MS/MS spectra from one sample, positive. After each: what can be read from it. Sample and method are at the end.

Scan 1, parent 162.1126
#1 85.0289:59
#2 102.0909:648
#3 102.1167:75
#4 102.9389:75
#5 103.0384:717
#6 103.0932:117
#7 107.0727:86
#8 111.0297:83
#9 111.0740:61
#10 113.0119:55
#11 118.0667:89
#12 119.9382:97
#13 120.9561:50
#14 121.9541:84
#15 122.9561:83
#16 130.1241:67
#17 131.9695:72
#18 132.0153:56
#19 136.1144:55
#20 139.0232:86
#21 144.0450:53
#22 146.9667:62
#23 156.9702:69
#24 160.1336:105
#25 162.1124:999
Composition C7H16NO3+; not identified further. tR 0.3 min.
Peak formulas, by exact mass: 162.1124 C7H16NO3+ (precursor); 103.0384 C4H7O3+ (loss of C3H9N); 102.0909 C5H12NO+ (loss of C2H4O2); 85.0289 C4H5O2+ (loss of C3H11NO)

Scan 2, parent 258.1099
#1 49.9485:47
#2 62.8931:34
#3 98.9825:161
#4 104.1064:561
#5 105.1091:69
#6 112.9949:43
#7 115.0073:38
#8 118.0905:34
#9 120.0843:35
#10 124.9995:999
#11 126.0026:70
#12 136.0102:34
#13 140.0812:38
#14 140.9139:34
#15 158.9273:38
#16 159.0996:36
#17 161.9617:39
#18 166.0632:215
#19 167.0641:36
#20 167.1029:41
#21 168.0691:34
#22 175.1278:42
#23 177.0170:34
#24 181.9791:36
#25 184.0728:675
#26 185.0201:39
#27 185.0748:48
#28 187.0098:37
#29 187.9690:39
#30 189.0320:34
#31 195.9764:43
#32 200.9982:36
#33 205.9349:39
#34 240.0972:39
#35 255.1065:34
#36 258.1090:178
Formula C8H20NO6P, ion [M+H]+. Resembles Glycero-3-phosphocholine (C[N+](C)(C)CCOP(=O)([O-])OCC(O)CO) but not peak for peak; possibly an isomer. tR 0.3 min.
Peak formulas, by exact mass: 258.1090 C8H21NO6P+ (precursor); 240.0972 C8H19NO5P+ (loss of H2O); 184.0728 C5H15NO4P+ (loss of C3H6O2); 166.0632 C5H13NO3P+ (loss of C3H8O3); 124.9995 C2H6O4P+; 104.1064 C5H14NO+

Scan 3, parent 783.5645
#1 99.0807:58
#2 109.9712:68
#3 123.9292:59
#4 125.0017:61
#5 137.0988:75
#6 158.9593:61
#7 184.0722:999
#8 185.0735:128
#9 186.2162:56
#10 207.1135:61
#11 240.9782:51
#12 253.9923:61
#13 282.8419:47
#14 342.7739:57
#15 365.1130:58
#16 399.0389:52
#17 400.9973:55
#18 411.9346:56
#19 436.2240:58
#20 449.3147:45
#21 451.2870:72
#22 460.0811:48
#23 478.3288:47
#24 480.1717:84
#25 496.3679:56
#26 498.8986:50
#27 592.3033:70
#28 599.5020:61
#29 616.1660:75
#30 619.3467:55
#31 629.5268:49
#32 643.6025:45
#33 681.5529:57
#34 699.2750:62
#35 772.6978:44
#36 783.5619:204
Composition C43H80N2O8P+; not identified further. tR 13.3 min.
Peak formulas, by exact mass: 783.5619 C43H80N2O8P+ (precursor); 478.3288 C24H49NO6P+; 184.0722 C5H15NO4P+; 158.9593 C3N2O4P+; 99.0807 C6H11O+

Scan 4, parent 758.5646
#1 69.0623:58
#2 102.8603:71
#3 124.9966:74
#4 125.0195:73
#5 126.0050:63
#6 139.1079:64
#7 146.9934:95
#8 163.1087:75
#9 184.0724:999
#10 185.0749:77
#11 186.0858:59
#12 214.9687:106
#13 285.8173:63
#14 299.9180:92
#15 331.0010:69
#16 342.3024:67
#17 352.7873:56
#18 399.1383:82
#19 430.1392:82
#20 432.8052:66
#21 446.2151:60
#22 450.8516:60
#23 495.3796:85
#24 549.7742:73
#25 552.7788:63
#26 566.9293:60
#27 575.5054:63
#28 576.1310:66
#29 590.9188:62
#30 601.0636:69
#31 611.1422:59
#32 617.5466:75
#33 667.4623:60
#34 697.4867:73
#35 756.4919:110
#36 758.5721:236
Composition C42H81NO8P+; not identified further. tR 13.6 min.
Peak formulas, by exact mass: 758.5721 C42H81NO8P+ (precursor); 617.5466 C40H73O4+; 495.3796 C26H56O6P+; 184.0724 C5H15NO4P+

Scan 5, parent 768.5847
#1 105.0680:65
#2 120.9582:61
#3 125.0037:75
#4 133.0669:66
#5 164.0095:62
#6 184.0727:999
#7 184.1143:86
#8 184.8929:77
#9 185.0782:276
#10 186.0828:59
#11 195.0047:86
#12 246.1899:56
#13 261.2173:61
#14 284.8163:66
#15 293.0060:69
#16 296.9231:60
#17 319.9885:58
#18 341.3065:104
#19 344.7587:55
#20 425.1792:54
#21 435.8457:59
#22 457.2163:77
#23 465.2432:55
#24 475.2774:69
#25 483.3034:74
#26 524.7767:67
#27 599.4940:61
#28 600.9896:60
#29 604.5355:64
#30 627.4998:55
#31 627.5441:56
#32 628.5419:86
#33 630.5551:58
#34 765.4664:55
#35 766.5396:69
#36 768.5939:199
Lipid: PC O-36:4 (C44H82NO7P, [M+H]+). Sum composition; the individual chains are not resolved. tR 13.7 min.
Peak formulas, by exact mass: 768.5939 C44H83NO7P+ (precursor); 630.5551 C37H77NO4P+; 628.5419 C37H75NO4P+; 627.5441 C38H76O4P+; 475.2774 C24H44O7P+; 195.0047 C5H8O6P+; 184.0727 C5H15NO4P+; 164.0095 C4H7NO4P+

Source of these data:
Organism or sample type: Homo sapiens
Mass spectrometer: maXis
Material: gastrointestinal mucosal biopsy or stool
Method: aqueous extract, maXis
Title: Human dataset
